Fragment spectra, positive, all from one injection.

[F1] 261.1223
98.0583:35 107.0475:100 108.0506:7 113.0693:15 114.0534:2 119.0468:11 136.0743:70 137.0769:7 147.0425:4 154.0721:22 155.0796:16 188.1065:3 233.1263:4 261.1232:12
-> Neutral formula C14H16N2O3 ([M+H]+); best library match cyclo(tyrosyl-prolyl), SMILES O=C1NC(Cc2ccc(O)cc2)C(=O)N2CCCC12. Eluted at 1.7 min.
Peaks:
98.0583 = C5H8NO+ (loss of C9H9NO2)
107.0475 = C7H7O+ hydroxybenzyl
113.0693 = C5H9N2O+ (loss of C9H8O2)
114.0534 = C5H8NO2+ (loss of C9H9NO)
119.0468 = C8H7O+ (loss of C6H10N2O2)
136.0743 = C8H10NO+ tyrosine immonium
147.0425 = C9H7O2+ (loss of C5H10N2O)
155.0796 = C7H11N2O2+ (loss of C7H6O)
188.1065 = C12H14NO+ (loss of C2H3NO2)
233.1263 = C13H17N2O2+ (loss of CO)
261.1232 = C14H17N2O3+ (precursor)

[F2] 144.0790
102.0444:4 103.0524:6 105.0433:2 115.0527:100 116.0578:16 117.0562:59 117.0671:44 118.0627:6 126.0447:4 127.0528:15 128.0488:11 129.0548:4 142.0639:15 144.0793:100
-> Composition C10H10N+; not identified further. (p = 0.98). Eluted at 2.1 min.
Peaks:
103.0524 = C8H7+ (loss of C2H3N)
115.0527 = C9H7+ (loss of CH3N)
117.0671 = C9H9+ (loss of HCN)
118.0627 = C8H8N+ (loss of C2H2)
127.0528 = C10H7+ (loss of NH3)
128.0488 = C9H6N+ (loss of CH4)
144.0793 = C10H10N+ (precursor)

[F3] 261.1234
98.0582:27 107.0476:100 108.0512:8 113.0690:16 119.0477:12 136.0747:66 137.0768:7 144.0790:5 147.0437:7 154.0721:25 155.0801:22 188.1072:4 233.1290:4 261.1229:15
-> Putatively cyclo(tyrosyl-prolyl) (C14H16N2O3, [M+H]+): O=C1NC(Cc2ccc(O)cc2)C(=O)N2CCCC12. Eluted at 2.1 min.
Peaks:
98.0582 = C5H8NO+ (loss of C9H9NO2)
107.0476 = C7H7O+ hydroxybenzyl
113.0690 = C5H9N2O+ (loss of C9H8O2)
119.0477 = C8H7O+ (loss of C6H10N2O2)
136.0747 = C8H10NO+ tyrosine immonium
147.0437 = C9H7O2+ (loss of C5H10N2O)
155.0801 = C7H11N2O2+ (loss of C7H6O)
188.1072 = C12H14NO+ (loss of C2H3NO2)
261.1229 = C14H17N2O3+ (precursor)

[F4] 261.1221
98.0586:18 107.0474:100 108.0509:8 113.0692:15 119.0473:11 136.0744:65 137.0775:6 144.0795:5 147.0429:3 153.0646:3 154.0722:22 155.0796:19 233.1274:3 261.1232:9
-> Level 2: cyclo(tyrosyl-prolyl) | C14H16N2O3 | [M+H]+ | O=C1NC(Cc2ccc(O)cc2)C(=O)N2CCCC12. Eluted at 2.2 min.
Peaks:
98.0586 = C5H8NO+ (loss of C9H9NO2)
107.0474 = C7H7O+ hydroxybenzyl
113.0692 = C5H9N2O+ (loss of C9H8O2)
119.0473 = C8H7O+ (loss of C6H10N2O2)
136.0744 = C8H10NO+ tyrosine immonium
147.0429 = C9H7O2+ (loss of C5H10N2O)
153.0646 = C7H9N2O2+ (loss of C7H8O)
155.0796 = C7H11N2O2+ (loss of C7H6O)
233.1274 = C13H17N2O2+ (loss of CO)
261.1232 = C14H17N2O3+ (precursor)

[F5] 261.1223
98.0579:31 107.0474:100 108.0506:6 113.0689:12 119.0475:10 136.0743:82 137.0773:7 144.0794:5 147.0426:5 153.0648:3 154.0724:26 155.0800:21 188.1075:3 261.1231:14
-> [M+H]+, C14H16N2O3, c1(O)ccc(CC2NC(=O)C3CCCN3C2=O)cc1, cyclo(tyrosyl-prolyl) [level 2]. Eluted at 2.4 min.
Peaks:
98.0579 = C5H8NO+ (loss of C9H9NO2)
107.0474 = C7H7O+ hydroxybenzyl
113.0689 = C5H9N2O+ (loss of C9H8O2)
119.0475 = C8H7O+ (loss of C6H10N2O2)
136.0743 = C8H10NO+ tyrosine immonium
147.0426 = C9H7O2+ (loss of C5H10N2O)
153.0648 = C7H9N2O2+ (loss of C7H8O)
155.0800 = C7H11N2O2+ (loss of C7H6O)
261.1231 = C14H17N2O3+ (precursor)

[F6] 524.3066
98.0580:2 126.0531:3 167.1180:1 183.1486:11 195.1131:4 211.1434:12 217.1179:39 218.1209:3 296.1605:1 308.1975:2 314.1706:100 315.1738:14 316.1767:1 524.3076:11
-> C25H42N5O7+; most likely C25H41N5O7 as [M+H]+. No structure assigned. Class: Polypeptides. (p = 0.99). Eluted at 3.4 min.
Structure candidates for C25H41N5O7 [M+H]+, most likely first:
CCC(C)C(NC(=O)C1CCCN1)C(=O)N1CCCC1C(=O)N1CCCC1C(=O)NC(C(=O)O)C(C)O (in silico): 0.16
CC(C)CC(NC(=O)C1CCCN1)C(=O)N1CCCC1C(=O)N1CCCC1C(=O)NC(C(=O)O)C(C)O (in silico): 0.08
not listed: 0.76
Peaks:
183.1486 = C10H19N2O+
211.1434 = C11H19N2O2+
524.3076 = C25H42N5O7+ (precursor)

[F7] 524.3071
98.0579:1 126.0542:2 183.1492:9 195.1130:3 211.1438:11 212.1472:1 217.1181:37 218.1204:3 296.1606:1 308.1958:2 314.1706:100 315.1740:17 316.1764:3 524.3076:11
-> C25H42N5O7+; most likely C25H41N5O7 as [M+H]+. No structure assigned. Class: Polypeptides. (p = 0.99). Eluted at 3.6 min.
Structure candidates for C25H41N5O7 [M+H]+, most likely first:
CCC(C)C(NC(=O)C1CCCN1)C(=O)N1CCCC1C(=O)N1CCCC1C(=O)NC(C(=O)O)C(C)O (in silico): 0.16
CC(C)CC(NC(=O)C1CCCN1)C(=O)N1CCCC1C(=O)N1CCCC1C(=O)NC(C(=O)O)C(C)O (in silico): 0.08
not listed: 0.76
Peaks:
183.1492 = C10H19N2O+
524.3076 = C25H42N5O7+ (precursor)

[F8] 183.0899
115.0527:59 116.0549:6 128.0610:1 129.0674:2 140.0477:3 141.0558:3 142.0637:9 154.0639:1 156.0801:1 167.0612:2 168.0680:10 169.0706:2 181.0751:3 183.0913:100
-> Harman, Cc1nccc2c1[nH]c1ccccc12; C12H10N2, [M+H]+. No standard was run. Class: Harmala alkaloids. (p = 0.92). Eluted at 4.1 min.
Structure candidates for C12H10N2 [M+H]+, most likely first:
Harman, Cc1nccc2c1[nH]c1ccccc12: 0.92
not listed: 0.08
Peaks:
115.0527 = C9H7+ (loss of C3H4N2)
140.0477 = C10H6N+ (loss of C2H5N)
142.0637 = C10H8N+ (loss of C2H3N)
183.0913 = C12H11N2+ (precursor)

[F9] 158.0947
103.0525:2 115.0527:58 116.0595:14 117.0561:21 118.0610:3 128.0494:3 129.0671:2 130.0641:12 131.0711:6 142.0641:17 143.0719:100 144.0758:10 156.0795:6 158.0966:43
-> Composition C11H12N+; not identified further. (p = 1.00). Eluted at 4.4 min.
Peaks:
115.0527 = C9H7+ (loss of C2H5N)
130.0641 = C9H8N+ (loss of C2H4)
142.0641 = C10H8N+ (loss of CH4)
158.0966 = C11H12N+ (precursor)

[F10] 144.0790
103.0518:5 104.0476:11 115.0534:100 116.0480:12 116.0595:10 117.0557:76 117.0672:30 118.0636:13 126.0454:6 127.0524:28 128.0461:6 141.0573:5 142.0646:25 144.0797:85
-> Composition C10H10N+; not identified further. Class: Indoles and derivatives. (p = 0.98). Eluted at 6.4 min.
Peaks:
103.0518 = C8H7+ (loss of C2H3N)
104.0476 = C7H6N+ (loss of C3H4)
115.0534 = C9H7+ (loss of CH3N)
116.0480 = C8H6N+ (loss of C2H4)
117.0672 = C9H9+ (loss of HCN)
118.0636 = C8H8N+ (loss of C2H2)
127.0524 = C10H7+ (loss of NH3)
144.0797 = C10H10N+ (precursor)

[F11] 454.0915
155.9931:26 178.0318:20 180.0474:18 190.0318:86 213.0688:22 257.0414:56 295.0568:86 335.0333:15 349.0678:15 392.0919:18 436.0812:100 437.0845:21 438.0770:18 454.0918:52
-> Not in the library, but it fragments like Photoxenobactin D (CC1(C(N)=O)CSC(CC(O)C2CSC(C3CSC(c4ccccc4O)=N3)N2)=N1) offset by +0.9840 = +O -HN. That gives C19H23N3O4S3 ([M+H]+). Most simply NH replaced by O (such as amide to acid), position undetermined. The scaffold is a hypothesis. Eluted at 6.6 min.
Peaks:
155.9931 = C6H6NS2+
436.0812 = C19H22N3O3S3+ (loss of H2O)
454.0918 = C19H24N3O4S3+ (precursor)

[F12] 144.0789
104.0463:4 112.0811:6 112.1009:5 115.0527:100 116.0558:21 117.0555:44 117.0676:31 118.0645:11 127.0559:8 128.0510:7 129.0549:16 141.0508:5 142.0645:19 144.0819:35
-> Composition C10H10N+; not identified further. (p = 0.98). Eluted at 7.0 min.
Peaks:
115.0527 = C9H7+ (loss of CH3N)
117.0676 = C9H9+ (loss of HCN)
118.0645 = C8H8N+ (loss of C2H2)

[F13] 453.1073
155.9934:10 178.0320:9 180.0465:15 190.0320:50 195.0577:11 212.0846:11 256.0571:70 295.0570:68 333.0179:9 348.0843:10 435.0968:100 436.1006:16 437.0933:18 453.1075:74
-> [M+H]+, C19H24N4O3S3, CC1(C(N)=O)CSC(CC(O)C2CSC(C3CSC(c4ccccc4O)=N3)N2)=N1, Photoxenobactin D [level 2]. Eluted at 7.0 min.
Peaks:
155.9934 = C6H6NS2+
180.0465 = C9H10NOS+
195.0577 = C9H11N2OS+
333.0179 = C15H13N2OS3+ (loss of C4H12N2O2)
435.0968 = C19H23N4O2S3+ (loss of H2O)
453.1075 = C19H25N4O3S3+ (precursor)

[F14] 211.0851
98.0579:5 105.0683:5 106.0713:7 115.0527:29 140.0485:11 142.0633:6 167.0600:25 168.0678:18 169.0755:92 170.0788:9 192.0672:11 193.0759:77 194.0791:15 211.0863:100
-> Tentative: 1-acetyl beta carboline (C13H10N2O, [M+H]+), CC(=O)c1nccc2c1[nH]c1ccccc12, or a close isomer. Eluted at 7.1 min.
Peaks:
167.0600 = C11H7N2+ (loss of C2H4O)
169.0755 = C11H9N2+ (loss of C2H2O)
193.0759 = C13H9N2+ (loss of H2O)
211.0863 = C13H11N2O+ (precursor)

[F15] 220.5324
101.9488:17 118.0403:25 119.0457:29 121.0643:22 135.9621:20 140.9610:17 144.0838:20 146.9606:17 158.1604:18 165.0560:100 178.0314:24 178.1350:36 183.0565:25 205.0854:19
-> Not annotated. Eluted at 7.2 min.

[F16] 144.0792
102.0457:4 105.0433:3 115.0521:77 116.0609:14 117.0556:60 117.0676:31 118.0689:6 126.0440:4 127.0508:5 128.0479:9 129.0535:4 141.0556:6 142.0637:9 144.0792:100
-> Composition C10H10N+; not identified further. Class: Indoles and derivatives. (p = 0.98). Eluted at 7.3 min.
Peaks:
115.0521 = C9H7+ (loss of CH3N)
117.0676 = C9H9+ (loss of HCN)
128.0479 = C9H6N+ (loss of CH4)
144.0792 = C10H10N+ (precursor)

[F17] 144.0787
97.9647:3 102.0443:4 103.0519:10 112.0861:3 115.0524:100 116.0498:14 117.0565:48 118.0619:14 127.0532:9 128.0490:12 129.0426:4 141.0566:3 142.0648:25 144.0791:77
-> Composition C10H10N+; not identified further. (p = 0.92). Eluted at 7.3 min.
Peaks:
103.0519 = C8H7+ (loss of C2H3N)
115.0524 = C9H7+ (loss of CH3N)
116.0498 = C8H6N+ (loss of C2H4)
127.0532 = C10H7+ (loss of NH3)
128.0490 = C9H6N+ (loss of CH4)
144.0791 = C10H10N+ (precursor)

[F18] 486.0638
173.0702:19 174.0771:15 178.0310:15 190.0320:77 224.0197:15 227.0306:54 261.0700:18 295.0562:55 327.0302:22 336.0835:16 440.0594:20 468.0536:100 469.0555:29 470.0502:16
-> Neutral formula C19H23N3O4S4 ([M+H]+); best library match Photoxenobactin C, SMILES CC1(NC(=O)CC(O)C2CSC(C3CSC(c4ccccc4O)=N3)N2)CSSC1=O. Eluted at 7.7 min.

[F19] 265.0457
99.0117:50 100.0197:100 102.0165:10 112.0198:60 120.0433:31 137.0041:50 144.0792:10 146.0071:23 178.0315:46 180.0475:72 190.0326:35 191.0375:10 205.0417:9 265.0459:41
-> C12H13N2OS2+; most likely C12H12N2OS2 as [M+H]+. No structure assigned. (p = 0.94). Eluted at 7.9 min.
Structure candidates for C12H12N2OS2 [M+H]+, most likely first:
Oc1ccccc1C1=NC(C2N=CCS2)CS1 (in silico): 0.15
not listed: 0.85
Peaks:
100.0197 = C4H6NS+ (loss of C8H7NOS)
112.0198 = C5H6NS+ (loss of C7H7NOS)
120.0433 = C7H6NO+ (loss of C5H7NS2)
137.0041 = C7H5OS+ (loss of C5H8N2S)
144.0792 = C10H10N+ (loss of C2H3NOS2)
146.0071 = C5H8NS2+ (loss of C7H5NO)
178.0315 = C9H8NOS+ (loss of C3H5NS)
180.0475 = C9H10NOS+ (loss of C3H3NS)
205.0417 = C10H9N2OS+ (loss of C2H4S)
265.0459 = C12H13N2OS2+ (precursor)

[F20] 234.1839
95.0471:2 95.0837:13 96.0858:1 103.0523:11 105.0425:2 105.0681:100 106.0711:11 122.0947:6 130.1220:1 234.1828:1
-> Composition C15H24NO+; not identified further. (p = 1.00). Eluted at 8.4 min.
Peaks:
95.0837 = C7H11+ (loss of C8H13NO)
103.0523 = C8H7+ (loss of C7H17NO)
105.0681 = C8H9+ (loss of C7H15NO)
122.0947 = C8H12N+ (loss of C7H12O)
234.1828 = C15H24NO+ (precursor)

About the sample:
Source: Xenorhabdus
Mass spectrometer: impact
Preparation in this study: Bacterial culture extracts analysed by UPLC-HRMS on a Bruker impact QTOF instrument.
Study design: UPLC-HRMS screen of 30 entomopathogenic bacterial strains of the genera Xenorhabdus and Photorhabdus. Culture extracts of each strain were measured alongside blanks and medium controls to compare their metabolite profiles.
Dataset: Xenorhabdus Photorhabdus GoetheUni
